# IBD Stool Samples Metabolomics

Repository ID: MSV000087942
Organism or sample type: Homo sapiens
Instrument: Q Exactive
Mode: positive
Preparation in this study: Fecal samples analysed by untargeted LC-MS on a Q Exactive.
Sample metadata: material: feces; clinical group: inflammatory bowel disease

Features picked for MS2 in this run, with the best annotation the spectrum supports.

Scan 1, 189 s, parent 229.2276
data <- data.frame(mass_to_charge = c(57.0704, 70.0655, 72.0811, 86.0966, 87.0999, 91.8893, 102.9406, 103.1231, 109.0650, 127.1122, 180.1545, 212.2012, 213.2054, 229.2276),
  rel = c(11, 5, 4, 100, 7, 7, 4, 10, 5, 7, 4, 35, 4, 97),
  annotation = c("C4H9+", NA, NA, "C5H12N+", NA, NA, NA, "C5H15N2+", NA, "C8H15O+", NA, "C13H26NO+ (NH3 lost)", NA, "C13H29N2O+ precursor"))
ID: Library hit: CCCCCCCC(=O)NCCCCCN; C13H28N2O; [M+H]+.

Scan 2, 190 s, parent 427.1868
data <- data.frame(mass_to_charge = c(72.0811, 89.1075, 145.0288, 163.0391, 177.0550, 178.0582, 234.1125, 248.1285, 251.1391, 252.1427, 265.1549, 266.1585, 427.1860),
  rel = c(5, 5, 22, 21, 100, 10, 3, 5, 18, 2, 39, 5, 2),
  annotation = c("C4H10N+", "C4H13N2+", "C9H5O2+", "C9H7O3+", "C10H9O3+", NA, NA, "C14H18NO3+", "C13H19N2O3+", NA, "C14H21N2O3+", NA, "C23H27N2O6+ precursor"))
ID: Ion C23H27N2O6+, likely [M+H]+ of C23H26N2O6; structure open. Likely class: Phenols.
Candidates for C23H26N2O6 [M+H]+, with the chance of each: 0.20 COc1cc(C=CC(=O)NCCCCNC(=O)C=Cc2ccc(O)c(O)c2)ccc1O (in silico); 0.80 something else

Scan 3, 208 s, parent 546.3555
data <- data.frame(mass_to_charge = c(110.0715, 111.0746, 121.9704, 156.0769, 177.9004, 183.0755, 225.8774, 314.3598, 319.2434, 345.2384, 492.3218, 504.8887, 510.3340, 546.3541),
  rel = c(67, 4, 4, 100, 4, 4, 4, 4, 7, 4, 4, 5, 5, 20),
  annotation = c("C5H8N3+", NA, NA, "C6H10N3O2+", NA, NA, NA, NA, "C24H31+", NA, "C30H42N3O3+ (3 H2O lost)", NA, "C30H44N3O4+ (2 H2O lost)", "C30H48N3O6+ precursor"))
ID: Ion C30H48N3O6+, likely [M+H]+ of C30H47N3O6; structure open. Likely class: Steroids and steroid derivatives.
Candidates for C30H47N3O6 [M+H]+, with the chance of each: 0.14 His-CA, CC(CCC(=O)NC(Cc1cnc[nH]1)C(=O)O)C1CCC2C3C(O)CC4CC(O)CCC4(C)C3CC(O)C12C; 0.08 His-bMCA, CC(CCC(=O)NC(Cc1cnc[nH]1)C(=O)O)C1CCC2C3C(O)C(O)C4CC(O)CCC4(C)C3CCC12C (in silico); 0.78 something else

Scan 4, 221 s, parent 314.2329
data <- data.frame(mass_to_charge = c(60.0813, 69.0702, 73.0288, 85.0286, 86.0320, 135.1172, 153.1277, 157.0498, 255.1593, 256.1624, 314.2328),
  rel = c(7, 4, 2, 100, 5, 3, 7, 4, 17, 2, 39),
  annotation = c("C3H10N+", NA, NA, "C4H5O2+", NA, "C10H15+", "C10H17O+", NA, "C14H23O4+ (C3H9N lost)", NA, "C17H32NO4+ precursor"))
ID: Lipid CAR 10:1 (C17H32NO4, [M]+), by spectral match. Class: acylcarnitine.

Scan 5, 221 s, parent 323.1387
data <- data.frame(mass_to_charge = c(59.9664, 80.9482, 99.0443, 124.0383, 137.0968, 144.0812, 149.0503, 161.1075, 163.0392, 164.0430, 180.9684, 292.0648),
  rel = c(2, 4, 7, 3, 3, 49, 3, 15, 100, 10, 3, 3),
  annotation = c(NA, NA, "C5H7O2+", NA, NA, "C10H10N+", NA, "C10H13N2+", "C9H7O3+", NA, NA, NA))
ID: Ion C19H19N2O3+, likely [M+H]+ of C19H18N2O3; structure open. Likely class: Indoles and derivatives.
Candidates for C19H18N2O3 [M+H]+, with the chance of each: 0.24 O=C(C=Cc1ccc(O)c(O)c1)NCCc1c[nH]c2ccccc12; 0.08 O=C(C=Cc1ccc(O)c(O)c1)NCCc1cc2ccccc2[nH]1; 0.68 something else

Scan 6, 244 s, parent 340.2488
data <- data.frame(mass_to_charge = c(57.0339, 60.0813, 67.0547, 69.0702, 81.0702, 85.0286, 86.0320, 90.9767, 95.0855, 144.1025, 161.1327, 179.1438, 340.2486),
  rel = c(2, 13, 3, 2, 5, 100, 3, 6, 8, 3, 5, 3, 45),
  annotation = c(NA, "C3H10N+", NA, NA, "C6H9+", "C4H5O2+", NA, NA, "C7H11+", NA, "C12H17+", NA, "C19H34NO4+ precursor"))
ID: Ion formula C19H34NO4+; adduct and structure open. Likely class: Fatty Acyls.

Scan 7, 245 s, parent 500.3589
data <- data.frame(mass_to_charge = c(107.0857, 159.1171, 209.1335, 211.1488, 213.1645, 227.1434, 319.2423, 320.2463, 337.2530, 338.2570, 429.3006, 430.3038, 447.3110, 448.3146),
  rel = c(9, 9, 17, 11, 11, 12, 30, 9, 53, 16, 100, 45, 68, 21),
  annotation = c("C8H11+", "C12H15+", "C16H17+", "C16H19+", "C16H21+", "C16H19O+", NA, NA, "C24H33O+", NA, "C27H41O4+ (H9NO3 lost)", NA, "C27H43O5+ (2 H2O + NH3 lost)", NA))
ID: Ion C27H50NO7+, likely [M+NH4]+ of C27H46O7; structure open. Likely class: Steroids and steroid derivatives.
Candidates for C27H46O7 [M+NH4]+, with the chance of each: 0.09 CC(CCC(=O)OCC(O)CO)C1CCC2C3C(O)CC4CC(O)CCC4(C)C3CC(O)C12C (in silico); 0.03 CC(CCC(=O)OC(CO)CO)C1CCC2C3C(O)CC4CC(O)CCC4(C)C3CC(O)C12C (in silico); 0.88 something else

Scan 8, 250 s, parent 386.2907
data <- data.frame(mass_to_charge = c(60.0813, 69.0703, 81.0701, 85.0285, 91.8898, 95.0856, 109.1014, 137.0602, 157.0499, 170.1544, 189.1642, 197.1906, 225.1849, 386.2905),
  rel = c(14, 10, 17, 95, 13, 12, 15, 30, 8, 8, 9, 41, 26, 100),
  annotation = c("C3H10N+", "C5H9+", "C6H9+", "C4H5O2+", NA, "C7H11+", "C8H13+", "C8H9O2+", "C7H9O4+", "C10H20NO+", "C14H21+", "C13H25O+", "C14H25O2+", "C21H40NO5+ precursor"))
ID: Lipid: CAR 14:1;O (C21H39NO5, [M+H]+).

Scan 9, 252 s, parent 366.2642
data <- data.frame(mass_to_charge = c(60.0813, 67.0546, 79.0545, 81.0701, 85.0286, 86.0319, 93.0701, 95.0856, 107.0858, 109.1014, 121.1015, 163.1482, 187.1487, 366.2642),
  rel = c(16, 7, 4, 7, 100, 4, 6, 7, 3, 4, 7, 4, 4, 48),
  annotation = c("C3H10N+", "C5H7+", NA, "C6H9+", "C4H5O2+", NA, "C7H9+", "C7H11+", NA, NA, "C9H13+", NA, NA, "C21H36NO4+ precursor"))
ID: Ion formula C21H36NO4+; adduct and structure open. Likely class: Fatty Acyls.

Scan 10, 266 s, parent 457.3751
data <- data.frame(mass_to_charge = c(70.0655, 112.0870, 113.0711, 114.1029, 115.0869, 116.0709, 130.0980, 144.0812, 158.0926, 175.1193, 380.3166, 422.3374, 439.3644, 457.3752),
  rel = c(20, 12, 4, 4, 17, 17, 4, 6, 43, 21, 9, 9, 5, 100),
  annotation = c("C4H8N+", "C5H10N3+", "C5H9N2O+", "C5H12N3+", "C5H11N2O+", "C5H10NO2+", "C5H12N3O+", NA, "C6H12N3O2+", "C6H15N4O2+", "C23H42NO3+ (CH7N3O lost)", "C24H44N3O3+ (H2O + NH3 lost)", "C24H47N4O3+ (H2O lost)", "C24H49N4O4+ precursor"))
ID: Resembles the [M+H]+ spectrum of 3-hydroxytetradecanoyl arginine (CCCCCCCCCCCC(O)CC(=O)NC(CCCNC(=N)N)C(=O)O, m/z 401.3122); the precursor differs by +C4H8. Formula C24H48N4O4, [M+H]+. Most simply C4H8 more (longer chain), position undetermined. The formula is firmer than the structure.

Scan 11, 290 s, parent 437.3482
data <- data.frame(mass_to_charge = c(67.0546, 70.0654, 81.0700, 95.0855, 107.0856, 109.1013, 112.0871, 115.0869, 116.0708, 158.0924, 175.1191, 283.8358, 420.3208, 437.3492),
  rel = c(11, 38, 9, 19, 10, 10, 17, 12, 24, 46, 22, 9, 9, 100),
  annotation = c("C5H7+", "C4H8N+", "C6H9+", "C7H11+", "C8H11+", "C8H13+", "C5H10N3+", "C5H11N2O+", "C5H10NO2+", "C6H12N3O2+", "C6H15N4O2+", NA, NA, "C24H45N4O3+ precursor"))
ID: Ion C24H45N4O3+, likely [M+H]+ of C24H44N4O3; structure open. Likely class: Carboxylic acids and derivatives.

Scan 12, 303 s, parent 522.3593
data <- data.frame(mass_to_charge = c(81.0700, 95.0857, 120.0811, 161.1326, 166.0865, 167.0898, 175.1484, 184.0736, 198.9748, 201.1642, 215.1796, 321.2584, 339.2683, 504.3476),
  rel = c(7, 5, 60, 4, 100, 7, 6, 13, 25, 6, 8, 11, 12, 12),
  annotation = c("C6H9+", "C7H11+", "C8H10N+", "C12H17+", "C9H12NO2+", NA, "C13H19+", "C9H12O4+•", NA, "C15H21+", "C16H23+", "C24H33+", "C24H35O+", "C33H46NO3+ (H2O lost)"))
ID: Ion formula C33H48NO4+; adduct and structure open. Likely class: Steroids and steroid derivatives.

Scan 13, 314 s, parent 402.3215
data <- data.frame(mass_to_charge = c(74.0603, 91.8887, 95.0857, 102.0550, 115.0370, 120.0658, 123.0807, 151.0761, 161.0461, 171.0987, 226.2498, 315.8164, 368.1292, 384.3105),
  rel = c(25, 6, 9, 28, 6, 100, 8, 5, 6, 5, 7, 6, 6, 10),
  annotation = c("C3H8NO+", NA, "C7H11+", "C4H8NO2+", NA, "C4H10NO3+", "C8H11O+", "C9H11O2+", NA, NA, NA, NA, NA, "C22H42NO4+ (H2O lost)"))
ID: Ion C22H44NO5+, likely [M+H]+ of C22H43NO5; structure open. Likely class: Carboxylic acids and derivatives.
Candidates for C22H43NO5 [M+H]+, with the chance of each: 0.17 CCCCCCC(O)CCCCCCCCCCC(=O)NC(C(=O)O)C(C)O (in silico); 0.03 CCCCCCC(O)CCCCCCCCCCC(=O)NC(CCO)C(=O)O (in silico); 0.80 something else

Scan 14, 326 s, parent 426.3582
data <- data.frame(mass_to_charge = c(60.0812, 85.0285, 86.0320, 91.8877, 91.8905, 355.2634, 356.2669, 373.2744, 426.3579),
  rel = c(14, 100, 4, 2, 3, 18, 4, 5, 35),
  annotation = c("C3H10N+", "C4H5O2+", NA, NA, NA, NA, NA, NA, "C25H48NO4+ precursor"))
ID: Fragments are those of a acylcarnitine. Mass fits CAR 18:1, C25H47NO4, as [M+H]+.

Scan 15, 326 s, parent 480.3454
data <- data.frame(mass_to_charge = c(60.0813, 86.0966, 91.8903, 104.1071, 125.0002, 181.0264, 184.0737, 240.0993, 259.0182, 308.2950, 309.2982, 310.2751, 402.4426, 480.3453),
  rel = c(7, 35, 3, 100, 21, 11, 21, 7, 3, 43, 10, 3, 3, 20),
  annotation = c("C3H10N+", "C5H12N+", NA, "C5H14NO+", "C2H6O4P+", "C5H10O5P+", "C5H15NO4P+", "C8H19NO5P+", NA, "C20H38NO+", NA, NA, NA, "C24H51NO6P+ precursor"))
ID: Ion C24H51NO6P+, likely [M+H]+ of C24H50NO6P; structure open. Likely class: Glycerophospholipids.

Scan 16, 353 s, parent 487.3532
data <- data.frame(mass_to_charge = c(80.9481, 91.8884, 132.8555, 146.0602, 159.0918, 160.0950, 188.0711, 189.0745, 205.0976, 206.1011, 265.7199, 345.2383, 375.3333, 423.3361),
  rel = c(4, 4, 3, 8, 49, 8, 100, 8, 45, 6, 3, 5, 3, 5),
  annotation = c(NA, NA, NA, "C9H8NO+", "C10H11N2+", NA, "C11H10NO2+", NA, "C11H13N2O2+", NA, NA, NA, NA, NA))
ID: Ion C29H47N2O4+, likely [M+H]+ of C29H46N2O4; structure open. Likely class: Carboxylic acids and derivatives.
Candidates for C29H46N2O4 [M+H]+, with the chance of each: 0.09 CCCCCCC(O)CCCCCCCCCCC(=O)NC(Cc1c[nH]c2ccccc12)C(=O)O (in silico); 0.06 CCCCCCCCCC(O)CCCCCCCC(=O)NC(Cc1c[nH]c2ccccc12)C(=O)O (in silico); 0.05 CCCCCCCC(O)CCCCCCCCCC(=O)NC(Cc1c[nH]c2ccccc12)C(=O)O (in silico); 0.80 something else

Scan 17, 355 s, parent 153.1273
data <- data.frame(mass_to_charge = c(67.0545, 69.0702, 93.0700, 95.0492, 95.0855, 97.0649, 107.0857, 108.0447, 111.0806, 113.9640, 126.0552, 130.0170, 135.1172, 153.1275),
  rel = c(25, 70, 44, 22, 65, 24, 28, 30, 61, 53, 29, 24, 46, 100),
  annotation = c("C5H7+ (C5H10O lost)", "C5H9+ (C5H8O lost)", "C7H9+ (C3H8O lost)", "C6H7O+ (C4H10 lost)", "C7H11+ (C3H6O lost)", "C6H9O+ (C4H8 lost)", "C8H11+ (C2H6O lost)", NA, "C7H11O+ (C3H6 lost)", NA, NA, NA, "C10H15+ (H2O lost)", "C10H17O+ precursor"))
ID: Ion formula C10H17O+; adduct and structure open.

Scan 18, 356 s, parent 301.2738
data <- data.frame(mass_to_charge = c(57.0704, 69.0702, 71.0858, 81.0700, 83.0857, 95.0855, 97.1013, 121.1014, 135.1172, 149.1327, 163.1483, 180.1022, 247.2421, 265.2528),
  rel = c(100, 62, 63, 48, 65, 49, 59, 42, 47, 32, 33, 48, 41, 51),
  annotation = c("C4H9+", "C5H9+", "C5H11+", "C6H9+", "C6H11+", "C7H11+", "C7H13+", "C9H13+", "C10H15+", "C11H17+", "C12H19+", NA, "C18H31+ (3 H2O lost)", "C18H33O+ (2 H2O lost)"))
ID: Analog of 16-hydroxypalmitic acid (O=C(O)CCCCCCCCCCCCCCCO); mass difference +28.0313, +C2H4. So [M+H]+ of C18H36O3. Likely change: C2H4 more (chain two carbons longer, or two methyls). The scaffold is a hypothesis.

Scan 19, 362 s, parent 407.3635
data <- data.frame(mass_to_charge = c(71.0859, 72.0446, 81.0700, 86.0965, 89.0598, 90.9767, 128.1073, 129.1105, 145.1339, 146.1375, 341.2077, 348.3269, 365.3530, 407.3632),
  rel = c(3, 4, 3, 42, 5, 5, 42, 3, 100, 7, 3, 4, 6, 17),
  annotation = c(NA, "C3H6NO+", NA, "C5H12N+", NA, NA, "C7H14NO+", NA, "C7H17N2O+", NA, NA, NA, "C23H45N2O+ (C2H2O lost)", "C25H47N2O2+ precursor"))
ID: Ion C25H47N2O2+, likely [M+H]+ of C25H46N2O2; structure open. Likely class: Carboximidic acids and derivatives.

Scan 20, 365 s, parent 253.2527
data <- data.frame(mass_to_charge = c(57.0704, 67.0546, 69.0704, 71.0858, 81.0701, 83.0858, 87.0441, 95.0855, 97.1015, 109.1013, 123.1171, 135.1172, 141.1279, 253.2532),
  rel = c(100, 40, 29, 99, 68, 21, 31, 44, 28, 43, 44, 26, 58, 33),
  annotation = c("C4H9+", "C5H7+", "C5H9+", "C5H11+", "C6H9+", "C6H11+", NA, "C7H11+", "C7H13+", "C8H13+", "C9H15+", "C10H15+", "C9H17O+", "C17H33O+ precursor"))
ID: Ion formula C17H33O+; adduct and structure open. Likely class: Fatty Acyls.
